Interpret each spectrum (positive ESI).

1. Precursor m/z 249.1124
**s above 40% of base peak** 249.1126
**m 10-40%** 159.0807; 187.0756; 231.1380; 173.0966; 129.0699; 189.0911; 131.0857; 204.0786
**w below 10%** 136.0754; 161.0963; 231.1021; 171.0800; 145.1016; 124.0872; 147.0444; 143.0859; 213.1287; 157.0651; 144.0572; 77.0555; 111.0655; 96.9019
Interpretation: The ion is C14H17O4+. Retention 2.8 min.
Peak formulas, by exact mass: 249.1126: C14H17O4+ precursor; 231.1021: C14H15O3+ loss of H2O; 204.0786: C12H12O3+•; 189.0911: C12H13O2+ loss of C2H4O2; 187.0756: C12H11O2+ loss of C2H6O2; 173.0966: C12H13O+ loss of C2H4O3; 171.0800: C12H11O+ loss of C2H6O3; 161.0963: C11H13O+ loss of C3H4O3; 159.0807: C11H11O+ loss of C3H6O3; 157.0651: C11H9O+ loss of C3H8O3; 147.0444: C9H7O2+ loss of C5H10O2; 145.1016: C11H13+ loss of C3H4O4; 144.0572: C10H8O+•; 143.0859: C11H11+ loss of C3H6O4; 131.0857: C10H11+ loss of C4H6O4; 129.0699: C10H9+ loss of C4H8O4

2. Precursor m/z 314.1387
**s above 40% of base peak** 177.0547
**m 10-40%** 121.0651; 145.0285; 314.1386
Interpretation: [M+H]+ of feruloyltyramine (C18H19NO4); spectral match. COc1cc(C=CC(=O)NCCc2ccc(O)cc2)ccc1O. Compound class: Phenols. Retention 3.4 min.
Peak formulas, by exact mass: 314.1386: C18H20NO4+ precursor; 177.0547: C10H9O3+ feruloyl acylium; 145.0285: C9H5O2+ loss of C9H15NO2; 121.0651: C8H9O+ (*CCc1ccc(O)cc1)

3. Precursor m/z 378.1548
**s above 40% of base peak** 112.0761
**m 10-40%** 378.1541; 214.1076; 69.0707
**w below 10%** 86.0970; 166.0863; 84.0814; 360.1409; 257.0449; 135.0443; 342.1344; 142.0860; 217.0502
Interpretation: Tentative composition C19H24NO7+. This ion alone may not settle the call. Retention 3.4 min.
Peak formulas, by exact mass: 378.1541: C19H24NO7+ precursor; 214.1076: C10H16NO4+ loss of C9H8O3; 166.0863: C9H12NO2+; 112.0761: C6H10NO+; 86.0970: C5H12N+; 69.0707: C5H9+

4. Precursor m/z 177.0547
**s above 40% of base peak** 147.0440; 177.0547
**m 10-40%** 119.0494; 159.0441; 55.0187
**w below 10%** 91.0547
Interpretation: The ion is C10H9O3+. Retention 3.6 min.
Peak formulas, by exact mass: 177.0547: C10H9O3+ precursor; 159.0441: C10H7O2+ loss of H2O; 147.0440: C9H7O2+ loss of CH2O; 119.0494: C8H7O+ loss of C2H2O2; 91.0547: C7H7+ loss of C3H2O3; 55.0187: C3H3O+ loss of C7H6O2

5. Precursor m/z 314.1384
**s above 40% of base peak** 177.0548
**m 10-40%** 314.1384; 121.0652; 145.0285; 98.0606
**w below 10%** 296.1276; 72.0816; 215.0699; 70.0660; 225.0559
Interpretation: Formula C18H19NO4, ion [M+H]+. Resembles feruloyltyramine (COc1cc(C=CC(=O)NCCc2ccc(O)cc2)ccc1O) but not peak for peak; possibly an isomer. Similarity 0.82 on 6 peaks. Retention 3.7 min.
Peak formulas, by exact mass: 314.1384: C18H20NO4+ precursor; 177.0548: C10H9O3+ loss of C8H11NO; 145.0285: C9H5O2+ loss of C9H15NO2; 121.0652: C8H9O+ loss of C10H11NO3

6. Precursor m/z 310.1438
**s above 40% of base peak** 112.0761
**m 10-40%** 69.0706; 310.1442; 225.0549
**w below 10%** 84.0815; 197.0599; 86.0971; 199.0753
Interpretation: The ion is C19H20NO3+. Retention 3.7 min.
Peak formulas, by exact mass: 310.1442: C19H20NO3+ precursor; 225.0549: C14H9O3+ loss of C5H11N; 199.0753: C13H11O2+ loss of C6H9NO; 197.0599: C13H9O2+ loss of C6H11NO; 112.0761: C6H10NO+ loss of C13H10O2; 86.0971: C5H12N+; 84.0815: C5H10N+; 69.0706: C5H9+

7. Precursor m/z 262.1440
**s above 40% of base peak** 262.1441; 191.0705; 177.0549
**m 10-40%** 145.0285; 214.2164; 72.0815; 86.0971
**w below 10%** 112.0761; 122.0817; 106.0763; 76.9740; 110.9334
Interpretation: The ion is C15H20NO3+. Likely class: Cinnamic acids and derivatives. Retention 3.8 min.
Peak formulas, by exact mass: 262.1441: C15H20NO3+ precursor; 191.0705: C11H11O3+ loss of C4H9N; 177.0549: C10H9O3+ loss of C5H11N; 145.0285: C9H5O2+ loss of C6H15NO; 122.0817: C4H12NO3+ loss of C11H8; 112.0761: C6H10NO+ loss of C9H10O2; 86.0971: C5H12N+ loss of C10H8O3; 72.0815: C4H10N+ loss of C11H10O3

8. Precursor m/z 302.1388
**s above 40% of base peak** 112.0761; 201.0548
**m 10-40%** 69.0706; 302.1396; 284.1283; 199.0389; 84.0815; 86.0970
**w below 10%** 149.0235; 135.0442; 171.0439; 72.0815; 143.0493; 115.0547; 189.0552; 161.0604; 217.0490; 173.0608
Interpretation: Ion C17H20NO4+, likely [M+H]+ of C17H19NO4; structure open. Likely class: Benzodioxoles. Retention 3.8 min.
Structure candidates for C17H19NO4 [M+H]+, most likely first: O=C(C1OC1C=Cc1ccc2c(c1)OCO2)N1CCCCC1: 39%; O=C(C=CC1OC1c1ccc2c(c1)OCO2)N1CCCCC1 (in silico): 7%; something else: 54%
Peak formulas, by exact mass: 302.1396: C17H20NO4+ precursor; 284.1283: C17H18NO3+ loss of H2O; 217.0490: C12H9O4+ loss of C5H11N; 201.0548: C12H9O3+ loss of C5H11NO; 199.0389: C12H7O3+ loss of C5H13NO; 189.0552: C11H9O3+ loss of C6H11NO; 171.0439: C11H7O2+ loss of C6H13NO2; 161.0604: C10H9O2+ loss of C7H11NO2; 149.0235: C8H5O3+ loss of C9H15NO; 143.0493: C10H7O+ loss of C7H13NO3; 135.0442: C8H7O2+ loss of C9H13NO2; 115.0547: C9H7+ loss of C8H13NO4; 112.0761: C6H10NO+ loss of C11H10O3; 86.0970: C5H12N+; 84.0815: C5H10N+; 72.0815: C4H10N+; 69.0706: C5H9+

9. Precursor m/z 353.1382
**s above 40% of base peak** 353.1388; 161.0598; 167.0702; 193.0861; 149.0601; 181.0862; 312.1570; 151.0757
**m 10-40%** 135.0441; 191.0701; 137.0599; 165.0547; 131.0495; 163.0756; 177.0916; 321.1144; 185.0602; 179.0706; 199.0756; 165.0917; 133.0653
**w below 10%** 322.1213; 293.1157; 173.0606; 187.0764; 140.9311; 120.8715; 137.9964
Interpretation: The ion is C21H21O5+. Retention 3.9 min.
Peak formulas, by exact mass: 353.1388: C21H21O5+ precursor; 322.1213: C20H18O4+•; 199.0756: C13H11O2+ loss of C8H10O3; 193.0861: C11H13O3+ loss of C10H8O2; 191.0701: C11H11O3+ loss of C10H10O2; 187.0764: C12H11O2+ loss of C9H10O3; 185.0602: C12H9O2+ loss of C9H12O3; 181.0862: C10H13O3+ loss of C11H8O2; 179.0706: C10H11O3+ loss of C11H10O2; 177.0916: C11H13O2+ loss of C10H8O3; 173.0606: C11H9O2+ loss of C10H12O3; 167.0702: C9H11O3+ loss of C12H10O2; 165.0917: C10H13O2+ loss of C11H8O3; 165.0547: C9H9O3+ loss of C12H12O2; 163.0756: C10H11O2+ loss of C11H10O3; 161.0598: C10H9O2+ loss of C11H12O3; 151.0757: C9H11O2+; 149.0601: C9H9O2+; 137.0599: C8H9O2+; 135.0441: C8H7O2+; 133.0653: C9H9O+; 131.0495: C9H7O+

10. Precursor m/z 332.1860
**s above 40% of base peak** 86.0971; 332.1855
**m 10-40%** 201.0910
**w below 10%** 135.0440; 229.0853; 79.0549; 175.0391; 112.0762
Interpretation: The ion is C19H26NO4+. Likely class: Benzodioxoles. Retention 3.9 min.
Peak formulas, by exact mass: 332.1855: C19H26NO4+ precursor; 201.0910: C13H13O2+ loss of C6H13NO2; 135.0440: C8H7O2+ loss of C11H19NO2; 86.0971: C5H12N+

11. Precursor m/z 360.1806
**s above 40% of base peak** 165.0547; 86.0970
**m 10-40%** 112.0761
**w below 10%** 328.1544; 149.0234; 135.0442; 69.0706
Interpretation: The ion is C20H26NO5+. Retention 3.9 min.
Peak formulas, by exact mass: 328.1544: C19H22NO4+ loss of CH4O; 165.0547: C9H9O3+ loss of C11H17NO2; 149.0234: C8H5O3+; 135.0442: C8H7O2+; 112.0761: C6H10NO+; 86.0970: C5H12N+

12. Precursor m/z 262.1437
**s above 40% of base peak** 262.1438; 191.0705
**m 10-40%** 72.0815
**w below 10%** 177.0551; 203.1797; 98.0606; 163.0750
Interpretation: Ion C15H20NO3+, likely [M+H]+ of C15H19NO3; structure open. Likely class: Cinnamic acids and derivatives. Retention 4.0 min.
Structure candidates for C15H19NO3 [M+H]+, most likely first: 3-(3,5-dimethoxyphenyl)-1-pyrrolidin-1-ylprop-2-en-1-one, COc1cc(C=CC(=O)N2CCCC2)cc(OC)c1: 22%; 3-(2,4-dimethoxyphenyl)-1-pyrrolidin-1-ylprop-2-en-1-one, COc1ccc(C=CC(=O)N2CCCC2)c(OC)c1: 13%; something else: 65%
Peak formulas, by exact mass: 262.1438: C15H20NO3+ precursor; 191.0705: C11H11O3+ loss of C4H9N; 177.0551: C10H9O3+ loss of C5H11N; 163.0750: C10H11O2+ loss of C5H9NO; 98.0606: C5H8NO+ loss of C10H12O2; 72.0815: C4H10N+ loss of C11H10O3

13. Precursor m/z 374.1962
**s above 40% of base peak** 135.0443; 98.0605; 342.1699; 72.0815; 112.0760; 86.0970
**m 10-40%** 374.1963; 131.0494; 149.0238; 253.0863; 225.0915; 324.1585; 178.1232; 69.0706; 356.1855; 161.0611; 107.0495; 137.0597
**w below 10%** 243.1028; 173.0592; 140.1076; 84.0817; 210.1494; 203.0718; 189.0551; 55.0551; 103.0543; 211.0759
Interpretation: Ion C21H28NO5+, likely [M+H]+ of C21H27NO5; structure open. Likely class: Benzodioxoles. Retention 4.1 min.
Structure candidates for C21H27NO5 [M+H]+, most likely first: O=C(C=CC=CCCC(O)C(O)c1ccc2c(c1)OCO2)N1CCCCC1: 18%; something else: 82%
Peak formulas, by exact mass: 374.1963: C21H28NO5+ precursor; 356.1855: C21H26NO4+ loss of H2O; 342.1699: C20H24NO4+ loss of CH4O; 243.1028: C15H15O3+ loss of C6H13NO2; 225.0915: C15H13O2+ loss of C6H15NO3; 211.0759: C14H11O2+ loss of C7H17NO3; 210.1494: C12H20NO2+ loss of C9H8O3; 189.0551: C11H9O3+ loss of C10H19NO2; 178.1232: C11H16NO+ loss of C10H12O4; 173.0592: C11H9O2+; 149.0238: C8H5O3+; 140.1076: C8H14NO+; 137.0597: C8H9O2+; 135.0443: C8H7O2+; 131.0494: C9H7O+; 112.0760: C6H10NO+; 107.0495: C7H7O+; 103.0543: C8H7+; 98.0605: C5H8NO+; 86.0970: C5H12N+; 84.0817: C5H10N+; 72.0815: C4H10N+; 69.0706: C5H9+; 55.0551: C4H7+

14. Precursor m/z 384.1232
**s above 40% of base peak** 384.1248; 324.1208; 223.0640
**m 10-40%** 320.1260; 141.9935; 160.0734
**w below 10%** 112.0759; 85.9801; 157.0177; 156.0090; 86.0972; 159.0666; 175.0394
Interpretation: Unknown. Retention 4.1 min.

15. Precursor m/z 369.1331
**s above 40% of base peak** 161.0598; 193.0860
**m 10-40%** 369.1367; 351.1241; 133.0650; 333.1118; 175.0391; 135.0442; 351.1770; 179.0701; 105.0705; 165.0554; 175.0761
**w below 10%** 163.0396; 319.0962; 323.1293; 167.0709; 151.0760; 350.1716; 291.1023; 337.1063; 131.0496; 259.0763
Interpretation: The ion is C21H21O6+. Retention 4.1 min.
Peak formulas, by exact mass: 369.1367: C21H21O6+ precursor; 351.1241: C21H19O5+ loss of H2O; 333.1118: C21H17O4+ loss of 2 H2O; 323.1293: C20H19O4+ loss of CH2O2; 319.0962: C20H15O4+ loss of CH6O2; 291.1023: C19H15O3+ loss of C2H6O3; 193.0860: C11H13O3+ loss of C10H8O3; 179.0701: C10H11O3+ loss of C11H10O3; 175.0761: C11H11O2+ loss of C10H10O4; 175.0391: C10H7O3+ loss of C11H14O3; 167.0709: C9H11O3+; 165.0554: C9H9O3+; 163.0396: C9H7O3+; 161.0598: C10H9O2+; 151.0760: C9H11O2+; 135.0442: C8H7O2+; 133.0650: C9H9O+; 105.0705: C8H9+

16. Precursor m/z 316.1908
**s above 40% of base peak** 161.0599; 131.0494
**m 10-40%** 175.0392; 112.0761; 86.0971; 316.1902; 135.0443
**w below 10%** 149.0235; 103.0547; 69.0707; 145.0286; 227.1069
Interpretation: Ion C19H26NO3+, likely [M+H]+ of C19H25NO3; structure open. Likely class: Benzodioxoles. Retention 4.1 min.
Structure candidates for C19H25NO3 [M+H]+, most likely first: piperettine, O=C(CCCCC=Cc1ccc2c(c1)OCO2)N1CCCCC1: 30%; something else: 70%
Peak formulas, by exact mass: 316.1902: C19H26NO3+ precursor; 175.0392: C10H7O3+ loss of C9H19N; 161.0599: C10H9O2+ loss of C9H17NO; 149.0235: C8H5O3+ loss of C11H21N; 135.0443: C8H7O2+ loss of C11H19NO; 131.0494: C9H7O+ loss of C10H19NO2; 112.0761: C6H10NO+; 103.0547: C8H7+; 86.0971: C5H12N+; 69.0707: C5H9+

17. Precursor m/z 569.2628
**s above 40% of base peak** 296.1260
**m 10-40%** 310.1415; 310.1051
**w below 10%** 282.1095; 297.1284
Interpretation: No confident match or formula. Retention 4.2 min.

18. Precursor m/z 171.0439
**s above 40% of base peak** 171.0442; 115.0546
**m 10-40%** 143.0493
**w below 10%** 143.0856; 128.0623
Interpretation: The ion is C11H7O2+. May be an in-source fragment. Retention 4.2 min.
Peak formulas, by exact mass: 171.0442: C11H7O2+ precursor; 143.0493: C10H7O+ loss of CO; 115.0546: C9H7+ loss of C2O2

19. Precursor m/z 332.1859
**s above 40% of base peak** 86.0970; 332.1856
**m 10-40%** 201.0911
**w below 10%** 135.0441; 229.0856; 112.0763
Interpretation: The ion is C19H26NO4+. Likely class: Benzodioxoles. Retention 4.2 min.
Peak formulas, by exact mass: 332.1856: C19H26NO4+ precursor; 229.0856: C14H13O3+ loss of C5H13NO; 201.0911: C13H13O2+ loss of C6H13NO2; 135.0441: C8H7O2+ loss of C11H19NO2; 112.0763: C6H10NO+; 86.0970: C5H12N+

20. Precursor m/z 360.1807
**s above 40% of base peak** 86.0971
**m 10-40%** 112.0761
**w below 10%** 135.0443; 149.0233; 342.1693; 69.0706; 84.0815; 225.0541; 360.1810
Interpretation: Ion C20H26NO5+, likely [M+H]+ of C20H25NO5; structure open. Likely class: Benzodioxoles. Retention 4.4 min.
Structure candidates for C20H25NO5 [M+H]+, most likely first: COC(C=CC=CC(=O)N1CCCCC1)C(O)c1ccc2c(c1)OCO2 (in silico): 6%; O=C(C=CC(O)C(O)CC=Cc1ccc2c(c1)OCO2)N1CCCCC1 (in silico): 5%; O=C(C=CC=CCC(O)C(O)c1ccc2c(c1)OCO2)N1CCCCC1 (in silico): 3%; something else: 86%
Peak formulas, by exact mass: 360.1810: C20H26NO5+ precursor; 149.0233: C8H5O3+; 135.0443: C8H7O2+; 112.0761: C6H10NO+; 86.0971: C5H12N+; 69.0706: C5H9+

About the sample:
Species named by the depositors: Homo sapiens
MS platform: Q Exactive
Method: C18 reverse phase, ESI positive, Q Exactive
Extract: methanol-water (1:1)
Dataset: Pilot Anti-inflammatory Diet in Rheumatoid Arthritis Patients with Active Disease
